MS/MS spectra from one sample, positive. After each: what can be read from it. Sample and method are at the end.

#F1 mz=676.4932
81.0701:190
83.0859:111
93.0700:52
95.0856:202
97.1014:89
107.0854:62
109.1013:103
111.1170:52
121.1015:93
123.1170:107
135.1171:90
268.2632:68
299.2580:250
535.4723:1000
Fragments are those of a phosphatidylethanolamine. Mass fits PE 31:1, C36H70NO8P, as [M+H]+. It comes off at 5.5 min.
Annotated peaks: 81.0701: C6H9+; 83.0859: C6H11+; 93.0700: C7H9+; 95.0856: C7H11+; 97.1014: C7H13+; 107.0854: C8H11+; 109.1013: C8H13+; 111.1170: C8H15+; 121.1015: C9H13+; 123.1170: C9H15+; 135.1171: C10H15+; 268.2632: C17H34NO+; 299.2580: C18H35O3+; 535.4723: C34H63O4+

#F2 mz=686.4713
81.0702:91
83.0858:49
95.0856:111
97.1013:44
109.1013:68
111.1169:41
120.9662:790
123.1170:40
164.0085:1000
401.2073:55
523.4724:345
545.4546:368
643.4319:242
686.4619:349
C35H70NNaO8P+; most likely C35H70NO8P as [M+Na]+. No structure assigned. Estimated probability 0.96. It comes off at 5.5 min.
Annotated peaks: 81.0702: C6H9+; 83.0858: C6H11+; 95.0856: C7H11+; 97.1013: C7H13+; 109.1013: C8H13+; 111.1169: C8H15+; 164.0085: C2H8NNaO4P+; 401.2073: C18H35NaO6P+; 545.4546: C33H62NaO4+; 643.4319: C33H65NaO8P+ (loss of C2H5N)

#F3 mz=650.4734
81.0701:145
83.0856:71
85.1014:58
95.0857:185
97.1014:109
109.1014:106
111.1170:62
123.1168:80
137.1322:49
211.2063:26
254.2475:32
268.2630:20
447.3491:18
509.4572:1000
phosphatidylethanolamine; PE 29:0; C34H68NO8P; [M+H]+. Sum composition; the individual chains are not resolved. It comes off at 5.5 min.
Annotated peaks: 81.0701: C6H9+; 83.0856: C6H11+; 85.1014: C6H13+; 95.0857: C7H11+; 97.1014: C7H13+; 109.1014: C8H13+; 111.1170: C8H15+; 123.1168: C9H15+; 137.1322: C10H17+; 509.4572: C32H61O4+

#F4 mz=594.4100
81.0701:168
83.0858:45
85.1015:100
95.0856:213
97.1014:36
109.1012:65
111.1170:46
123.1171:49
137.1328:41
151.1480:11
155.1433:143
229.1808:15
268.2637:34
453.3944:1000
Ion formula C30H61NO8P+; adduct and structure open. Estimated probability 1.00. It comes off at 5.5 min.
Annotated peaks: 81.0701: C6H9+; 83.0858: C6H11+; 85.1015: C6H13+; 95.0856: C7H11+; 109.1012: C8H13+; 111.1170: C8H15+; 123.1171: C9H15+; 137.1328: C10H17+; 155.1433: C10H19O+; 453.3944: C28H53O4+

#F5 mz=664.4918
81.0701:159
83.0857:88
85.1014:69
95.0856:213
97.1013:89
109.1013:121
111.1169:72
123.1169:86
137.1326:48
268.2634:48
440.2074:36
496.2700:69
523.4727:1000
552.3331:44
[M+H]+ of PE 30:0, C35H70NO8P (rule-based lipid annotation). Sum composition; the individual chains are not resolved. It comes off at 5.5 min.
Annotated peaks: 81.0701: C6H9+; 83.0857: C6H11+; 85.1014: C6H13+; 95.0856: C7H11+; 97.1013: C7H13+; 109.1013: C8H13+; 111.1169: C8H15+; 123.1169: C9H15+; 137.1326: C10H17+; 268.2634: C17H34NO+; 523.4727: C33H63O4+

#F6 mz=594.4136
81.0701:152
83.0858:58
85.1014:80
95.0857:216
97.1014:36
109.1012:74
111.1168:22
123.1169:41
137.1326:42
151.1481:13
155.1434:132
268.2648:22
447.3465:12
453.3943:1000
phosphatidylethanolamine; PE 25:0; C30H60NO8P; [M+H]+. It comes off at 5.5 min.
Annotated peaks: 81.0701: C6H9+; 83.0858: C6H11+; 85.1014: C6H13+; 95.0857: C7H11+; 109.1012: C8H13+; 123.1169: C9H15+; 137.1326: C10H17+; 155.1434: C10H19O+; 453.3943: C28H53O4+

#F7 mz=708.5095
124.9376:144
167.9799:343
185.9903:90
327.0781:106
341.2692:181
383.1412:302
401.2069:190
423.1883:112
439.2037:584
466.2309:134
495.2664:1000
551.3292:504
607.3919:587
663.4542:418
Unassigned. It comes off at 5.5 min.

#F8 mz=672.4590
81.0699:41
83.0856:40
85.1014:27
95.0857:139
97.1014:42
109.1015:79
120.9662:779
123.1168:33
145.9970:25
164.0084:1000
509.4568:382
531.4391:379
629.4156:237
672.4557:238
Lipid PE 29:0 (C34H68NO8P, [M+Na]+); chains and positions are not fixed. Estimated probability 0.99. It comes off at 5.5 min.
Annotated peaks: 81.0699: C6H9+; 83.0856: C6H11+; 95.0857: C7H11+; 97.1014: C7H13+; 109.1015: C8H13+; 164.0084: C2H8NNaO4P+; 531.4391: C32H60NaO4+; 629.4156: C32H63NaO8P+ (loss of C2H5N); 672.4557: C34H68NNaO8P+ (precursor)

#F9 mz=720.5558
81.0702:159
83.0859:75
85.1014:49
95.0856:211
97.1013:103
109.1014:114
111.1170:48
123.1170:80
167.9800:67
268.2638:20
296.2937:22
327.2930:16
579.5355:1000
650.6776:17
Fragments are those of a phosphatidylethanolamine. Mass fits PE 34:0, C39H78NO8P, as [M+H]+. It comes off at 5.6 min.
Annotated peaks: 81.0702: C6H9+; 83.0859: C6H11+; 85.1014: C6H13+; 95.0856: C7H11+; 97.1013: C7H13+; 109.1014: C8H13+; 111.1170: C8H15+; 123.1170: C9H15+; 579.5355: C37H71O4+

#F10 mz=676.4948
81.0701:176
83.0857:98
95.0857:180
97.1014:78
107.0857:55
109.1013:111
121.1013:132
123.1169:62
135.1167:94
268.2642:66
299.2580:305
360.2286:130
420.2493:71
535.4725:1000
Lipid: PE 31:1 (C36H70NO8P, [M+H]+). It comes off at 5.6 min.
Annotated peaks: 81.0701: C6H9+; 83.0857: C6H11+; 95.0857: C7H11+; 97.1014: C7H13+; 107.0857: C8H11+; 109.1013: C8H13+; 121.1013: C9H13+; 123.1169: C9H15+; 135.1167: C10H15+; 268.2642: C17H34NO+; 299.2580: C18H35O3+; 360.2286: C22H32O4+•; 535.4725: C34H63O4+

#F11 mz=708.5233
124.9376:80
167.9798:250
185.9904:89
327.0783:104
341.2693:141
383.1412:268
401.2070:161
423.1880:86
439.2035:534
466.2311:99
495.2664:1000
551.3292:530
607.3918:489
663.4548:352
Unknown. It comes off at 5.6 min.

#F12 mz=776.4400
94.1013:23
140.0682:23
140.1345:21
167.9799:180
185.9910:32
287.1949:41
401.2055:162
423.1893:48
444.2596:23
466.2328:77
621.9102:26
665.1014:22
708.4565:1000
Unknown. It comes off at 5.6 min.

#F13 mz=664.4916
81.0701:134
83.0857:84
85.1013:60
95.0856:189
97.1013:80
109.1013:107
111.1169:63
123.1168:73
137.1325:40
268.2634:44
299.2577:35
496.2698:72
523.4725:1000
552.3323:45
Lipid: PE 30:0 (C35H70NO8P, [M+H]+). It comes off at 5.6 min.
Annotated peaks: 81.0701: C6H9+; 83.0857: C6H11+; 85.1013: C6H13+; 95.0856: C7H11+; 97.1013: C7H13+; 109.1013: C8H13+; 111.1169: C8H15+; 123.1168: C9H15+; 137.1325: C10H17+; 268.2634: C17H34NO+; 523.4725: C33H63O4+

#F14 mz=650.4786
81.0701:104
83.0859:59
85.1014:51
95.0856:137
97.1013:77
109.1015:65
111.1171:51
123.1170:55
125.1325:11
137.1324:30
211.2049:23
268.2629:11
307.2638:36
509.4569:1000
Fragments are those of a phosphatidylethanolamine. Mass fits PE 29:0, C34H68NO8P, as [M+H]+. It comes off at 5.6 min.
Annotated peaks: 81.0701: C6H9+; 83.0859: C6H11+; 85.1014: C6H13+; 95.0856: C7H11+; 97.1013: C7H13+; 109.1015: C8H13+; 111.1171: C8H15+; 123.1170: C9H15+; 509.4569: C32H61O4+

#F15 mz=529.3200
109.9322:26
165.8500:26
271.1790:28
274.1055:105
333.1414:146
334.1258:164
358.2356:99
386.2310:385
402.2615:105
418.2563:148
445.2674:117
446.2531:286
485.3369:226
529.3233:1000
Unassigned. It comes off at 5.6 min.

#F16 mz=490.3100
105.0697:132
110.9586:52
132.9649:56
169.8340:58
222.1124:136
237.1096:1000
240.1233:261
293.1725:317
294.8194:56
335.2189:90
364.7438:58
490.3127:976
Not annotated. It comes off at 5.6 min.

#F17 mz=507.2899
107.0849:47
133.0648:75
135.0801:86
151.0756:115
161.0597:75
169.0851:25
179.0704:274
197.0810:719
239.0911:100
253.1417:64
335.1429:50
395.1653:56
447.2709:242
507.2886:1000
No confident match or formula. It comes off at 5.7 min.

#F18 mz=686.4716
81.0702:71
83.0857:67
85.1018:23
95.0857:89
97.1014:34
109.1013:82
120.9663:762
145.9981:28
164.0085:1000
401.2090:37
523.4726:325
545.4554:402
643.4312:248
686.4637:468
C35H70NNaO8P+; most likely C35H70NO8P as [M+Na]+. No structure assigned. Class: Glycerophospholipids. Estimated probability 0.95. It comes off at 5.7 min.
Annotated peaks: 81.0702: C6H9+; 83.0857: C6H11+; 95.0857: C7H11+; 109.1013: C8H13+; 164.0085: C2H8NNaO4P+; 545.4554: C33H62NaO4+; 643.4312: C33H65NaO8P+ (loss of C2H5N)

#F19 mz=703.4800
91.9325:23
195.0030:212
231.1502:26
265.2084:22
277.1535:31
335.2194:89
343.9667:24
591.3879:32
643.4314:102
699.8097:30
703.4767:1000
No confident match or formula. It comes off at 5.7 min.

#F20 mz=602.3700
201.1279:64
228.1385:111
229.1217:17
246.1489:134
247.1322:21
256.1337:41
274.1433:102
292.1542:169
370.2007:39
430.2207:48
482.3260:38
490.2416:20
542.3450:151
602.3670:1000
Not annotated. It comes off at 5.7 min.

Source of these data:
Sample origin: Bacillus subtilis
Mass spectrometer: Q Exactive
Study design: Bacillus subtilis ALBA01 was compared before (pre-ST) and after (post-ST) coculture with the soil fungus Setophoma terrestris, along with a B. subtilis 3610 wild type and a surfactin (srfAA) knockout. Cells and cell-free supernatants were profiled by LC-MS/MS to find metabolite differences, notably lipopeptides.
Medium: LB
Material: whole cells
Study: Bacilus subtilis fungus interaction II
Tags: B. subtilis, non-targted metabolomics, Microbe-Microbe interaction, Chemical Ecology
